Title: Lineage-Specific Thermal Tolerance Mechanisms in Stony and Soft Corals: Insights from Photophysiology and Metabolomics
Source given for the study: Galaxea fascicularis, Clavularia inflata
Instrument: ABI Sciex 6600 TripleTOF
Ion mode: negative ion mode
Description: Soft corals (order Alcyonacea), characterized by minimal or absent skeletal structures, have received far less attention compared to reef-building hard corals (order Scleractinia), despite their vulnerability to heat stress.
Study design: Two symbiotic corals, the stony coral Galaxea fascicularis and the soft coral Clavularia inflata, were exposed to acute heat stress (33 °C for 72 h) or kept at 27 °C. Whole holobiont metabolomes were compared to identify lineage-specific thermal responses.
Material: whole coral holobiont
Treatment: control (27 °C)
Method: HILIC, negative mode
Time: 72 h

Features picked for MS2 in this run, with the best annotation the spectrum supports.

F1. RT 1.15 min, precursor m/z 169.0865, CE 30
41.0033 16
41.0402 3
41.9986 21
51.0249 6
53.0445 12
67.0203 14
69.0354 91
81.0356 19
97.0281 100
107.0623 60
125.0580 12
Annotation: Ion C9H13O3-, likely [M-H]- of C9H14O3; structure open. Estimated probability 0.93.
Fragment ions: 97.0281 C5H5O2- loss of C4H8O | 81.0356 C5H5O- loss of C4H8O2 | 69.0354 C4H5O- | 67.0203 C4H3O- | 51.0249 C4H3- | 41.0033 C2HO-

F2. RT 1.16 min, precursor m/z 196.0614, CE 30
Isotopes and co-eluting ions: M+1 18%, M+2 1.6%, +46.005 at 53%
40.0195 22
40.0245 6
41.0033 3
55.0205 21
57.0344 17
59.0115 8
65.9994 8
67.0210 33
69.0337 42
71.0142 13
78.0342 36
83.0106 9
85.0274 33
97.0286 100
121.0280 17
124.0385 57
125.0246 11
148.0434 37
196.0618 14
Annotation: Ion formula C9H10NO4-; adduct and structure open. Estimated probability 0.94.
Fragment ions: 196.0618 C9H10NO4- precursor | 125.0246 C6H5O3- loss of C3H5NO | 124.0385 C6H6NO2- loss of C3H4O2 | 121.0280 C7H5O2- loss of C2H5NO2 | 97.0286 C5H5O2- loss of C4H5NO2 | 78.0342 C5H4N- | 71.0142 C3H3O2- | 69.0337 C4H5O- | 65.9994 C3NO- | 57.0344 C3H5O- | 55.0205 C3H3O- | 40.0195 C2H2N-

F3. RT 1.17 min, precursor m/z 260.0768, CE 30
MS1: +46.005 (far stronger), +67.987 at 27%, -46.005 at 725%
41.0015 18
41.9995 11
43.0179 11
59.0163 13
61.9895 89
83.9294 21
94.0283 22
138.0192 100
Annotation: Best ion formula, uncertain: C10H14NO7-. Estimated probability 0.50.
Fragment ions: 138.0192 C6H4NO3- | 94.0283 C5H4NO- | 43.0179 C2H3O- | 41.9995 CNO- | 41.0015 C2HO-

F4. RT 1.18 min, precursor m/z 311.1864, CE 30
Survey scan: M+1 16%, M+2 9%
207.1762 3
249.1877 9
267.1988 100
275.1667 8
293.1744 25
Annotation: Ion formula C17H27O5-; adduct and structure open. Estimated probability 1.00.
Fragment ions: 293.1744 C17H25O4- loss of H2O | 275.1667 C17H23O3- loss of 2 H2O | 267.1988 C16H27O3- loss of CO2 | 249.1877 C16H25O2- loss of CH2O3

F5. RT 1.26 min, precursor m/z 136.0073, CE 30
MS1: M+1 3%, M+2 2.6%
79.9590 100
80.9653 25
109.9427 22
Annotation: Ion C3H6NO3S-, likely [M-H]- of C3H7NO3S; structure open. Estimated probability 0.98.
Structure candidates for C3H7NO3S [M-H]-, most likely first: 3-iminopropane-1-sulfonic acid, N=CCCS(=O)(=O)O 21% | 1-aminocyclopropane-1-sulfonic acid, NC1(S(=O)(=O)O)CC1 14% | 1-aminoprop-2-ene-1-sulfonic acid, C=CC(N)S(=O)(=O)O 5% | something else 60%

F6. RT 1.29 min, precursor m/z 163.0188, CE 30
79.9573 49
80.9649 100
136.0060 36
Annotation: Ion C4H7N2O3S-, likely [M-H]- of C4H8N2O3S; structure open. Estimated probability 1.00.
Fragment ions: 136.0060 C3H6NO3S- loss of HCN | 80.9649 HO3S- loss of C4H6N2
Structure candidates for C4H8N2O3S [M-H]-, most likely first: 2-(cyanomethylamino)ethanesulfonic acid, N#CCNCCS(=O)(=O)O 24% | N#CC(N)CCS(=O)(=O)O (in silico) 4% | something else 72%

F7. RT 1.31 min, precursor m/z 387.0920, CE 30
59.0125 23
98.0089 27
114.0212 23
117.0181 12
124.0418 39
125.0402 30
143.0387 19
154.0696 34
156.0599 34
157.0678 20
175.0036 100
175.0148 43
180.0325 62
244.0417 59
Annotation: Ion formula C12H23N2O8S2-; adduct and structure open. Likely class: Carboxylic acids and derivatives. Another ion of the same compound would help confirm this. Estimated probability 0.92.
Fragment ions: 180.0325 C5H10NO4S- | 157.0678 C8H13OS- | 154.0696 C8H12NS- | 117.0181 C4H5O4- | 114.0212 C4H4NO3- | 59.0125 C2H3O2-

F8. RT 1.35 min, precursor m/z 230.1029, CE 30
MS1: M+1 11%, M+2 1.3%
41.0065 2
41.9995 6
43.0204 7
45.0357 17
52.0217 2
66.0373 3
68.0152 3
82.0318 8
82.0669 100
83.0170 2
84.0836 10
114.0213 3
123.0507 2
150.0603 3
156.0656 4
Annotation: Ion C10H16NO5-, likely [M-H]- of C10H17NO5; structure open. Estimated probability 0.95.
Fragment ions: 84.0836 C5H10N- | 82.0669 C5H8N- | 45.0357 C2H5O- | 43.0204 C2H3O- | 41.9995 CNO-
Structure candidates for C10H17NO5 [M-H]-, most likely first: CCOC(=O)C(=O)NC(CC(C)C)C(=O)O (in silico) 19% | something else 81%

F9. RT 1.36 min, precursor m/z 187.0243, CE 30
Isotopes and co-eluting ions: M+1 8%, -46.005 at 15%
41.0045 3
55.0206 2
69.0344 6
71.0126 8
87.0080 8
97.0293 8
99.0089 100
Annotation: Ion formula C7H7O6-; adduct and structure open. Estimated probability 1.00.
Fragment ions: 99.0089 C4H3O3- loss of C3H4O3 | 97.0293 C5H5O2- loss of C2H2O4 | 87.0080 C3H3O3- | 71.0126 C3H3O2- | 69.0344 C4H5O-

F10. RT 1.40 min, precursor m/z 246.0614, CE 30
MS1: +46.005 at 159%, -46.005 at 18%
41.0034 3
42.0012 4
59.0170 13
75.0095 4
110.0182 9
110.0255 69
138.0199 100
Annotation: Best ion formula, uncertain: C9H12NO7-. Estimated probability 0.50.
Fragment ions: 138.0199 C6H4NO3- | 110.0255 C5H4NO2-

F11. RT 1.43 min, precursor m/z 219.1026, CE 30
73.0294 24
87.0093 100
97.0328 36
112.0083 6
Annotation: Ion formula C13H15O3-; adduct and structure open. Estimated probability 0.90.
Fragment ions: 87.0093 C3H3O3- | 73.0294 C3H5O2-

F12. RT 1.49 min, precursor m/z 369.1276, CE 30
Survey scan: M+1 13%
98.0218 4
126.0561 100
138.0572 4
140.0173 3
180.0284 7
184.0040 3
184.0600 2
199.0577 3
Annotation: No annotation.

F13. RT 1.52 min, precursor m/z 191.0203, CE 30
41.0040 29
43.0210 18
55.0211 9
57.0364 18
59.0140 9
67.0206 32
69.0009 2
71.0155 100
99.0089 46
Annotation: Ion C6H7O7-, likely [M-H]- of C6H8O7; structure open. Estimated probability 0.98.
Fragment ions: 99.0089 C4H3O3- loss of C2H4O4 | 71.0155 C3H3O2- | 67.0206 C4H3O- | 59.0140 C2H3O2- | 57.0364 C3H5O- | 41.0040 C2HO-
Structure candidates for C6H8O7 [M-H]-, most likely first: Citric acid, O=C(O)CC(O)(CC(=O)O)C(=O)O 14% | 3,5,6-trihydroxy-4-oxooxane-2-carboxylic acid, O=C1C(O)C(O)OC(C(=O)O)C1O 12% | Isocitric acid, O=C(O)CC(C(=O)O)C(O)C(=O)O 10% | Glucaro-1,4-lactone, O=C1OC(C(O)C(=O)O)C(O)C1O 8% | something else 56%

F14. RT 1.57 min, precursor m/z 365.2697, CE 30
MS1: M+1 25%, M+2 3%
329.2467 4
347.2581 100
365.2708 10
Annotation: Ion C22H37O4-, likely [M-H]- of C22H38O4; structure open. Likely class: Fatty Acyls. Estimated probability 0.99.
Fragment ions: 365.2708 C22H37O4- precursor | 347.2581 C22H35O3- loss of H2O | 329.2467 C22H33O2- loss of 2 H2O

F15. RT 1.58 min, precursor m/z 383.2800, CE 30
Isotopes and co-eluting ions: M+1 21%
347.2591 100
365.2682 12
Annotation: Ion C22H39O5-, likely [M-H]- of C22H40O5; structure open. Likely class: Fatty Acyls. Estimated probability 0.92.
Fragment ions: 365.2682 C22H37O4- loss of H2O | 347.2591 C22H35O3- loss of 2 H2O
Structure candidates for C22H40O5 [M-H]-, most likely first: CCCCC(C)(O)CC=CC1C(O)CC(=O)C1CCCCCCC(O)CO 7% | CCCCC(C)CC(O)CCC1C(O)CC(=O)C1CCCCCCC(=O)O (in silico) 4% | something else 89%

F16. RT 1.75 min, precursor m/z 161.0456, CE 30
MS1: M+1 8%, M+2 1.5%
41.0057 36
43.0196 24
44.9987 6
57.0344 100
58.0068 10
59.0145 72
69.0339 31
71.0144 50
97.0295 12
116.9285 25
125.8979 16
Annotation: Ion formula C6H9O5-; adduct and structure open. May be an in-source fragment. Estimated probability 1.00.
Fragment ions: 97.0295 C5H5O2- loss of CH2O2 + H2O | 71.0144 C3H3O2- loss of C3H6O3 | 69.0339 C4H5O- loss of C2H4O4 | 59.0145 C2H3O2- | 57.0344 C3H5O- | 44.9987 CHO2- | 43.0196 C2H3O-

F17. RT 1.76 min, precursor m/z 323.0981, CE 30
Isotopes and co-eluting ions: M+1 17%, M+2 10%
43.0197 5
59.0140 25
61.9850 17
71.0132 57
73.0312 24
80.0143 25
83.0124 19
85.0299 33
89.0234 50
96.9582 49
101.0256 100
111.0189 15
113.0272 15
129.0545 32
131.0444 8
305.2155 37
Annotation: Ion formula C12H19O10-; adduct and structure open. Estimated probability 0.95.
Fragment ions: 129.0545 C6H9O3- | 101.0256 C4H5O3- | 89.0234 C3H5O3- | 85.0299 C4H5O2- | 83.0124 C4H3O2- | 73.0312 C3H5O2- | 71.0132 C3H3O2- | 59.0140 C2H3O2- | 43.0197 C2H3O-
Structure candidates for C12H20O10 [M-H]-, most likely first: OC1C2COC3OC(COC(O2)C(O)C1O)C(O)C(O)C3O 16% | OCC1OC(O)C(O)C(O)C1OC1OC2COC(C2O)C1O 3% | something else 81%

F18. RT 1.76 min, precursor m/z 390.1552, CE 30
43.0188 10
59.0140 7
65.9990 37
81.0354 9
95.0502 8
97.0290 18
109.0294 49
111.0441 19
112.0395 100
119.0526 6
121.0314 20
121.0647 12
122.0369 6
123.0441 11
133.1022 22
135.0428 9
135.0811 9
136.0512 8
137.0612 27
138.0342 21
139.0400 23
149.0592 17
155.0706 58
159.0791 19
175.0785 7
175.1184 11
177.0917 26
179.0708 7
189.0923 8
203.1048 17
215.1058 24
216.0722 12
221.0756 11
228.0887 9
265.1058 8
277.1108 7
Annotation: Ion C20H24NO7-, likely [M-H]- of C20H25NO7; structure open. Estimated probability 0.91.
Fragment ions: 265.1058 C14H17O5- | 228.0887 C10H14NO5- | 215.1058 C14H15O2- | 189.0923 C12H13O2- | 179.0708 C10H11O3- | 177.0917 C11H13O2- | 155.0706 C8H11O3- | 149.0592 C9H9O2- | 139.0400 C7H7O3- | 137.0612 C8H9O2- | 135.0811 C9H11O- | 133.1022 C10H13- | 123.0441 C7H7O2- | 121.0647 C8H9O- | 112.0395 C5H6NO2- | 111.0441 C6H7O2- | 109.0294 C6H5O2- | 97.0290 C5H5O2- | 95.0502 C6H7O- | 81.0354 C5H5O- | 65.9990 C3NO- | 59.0140 C2H3O2- | 43.0188 C2H3O-
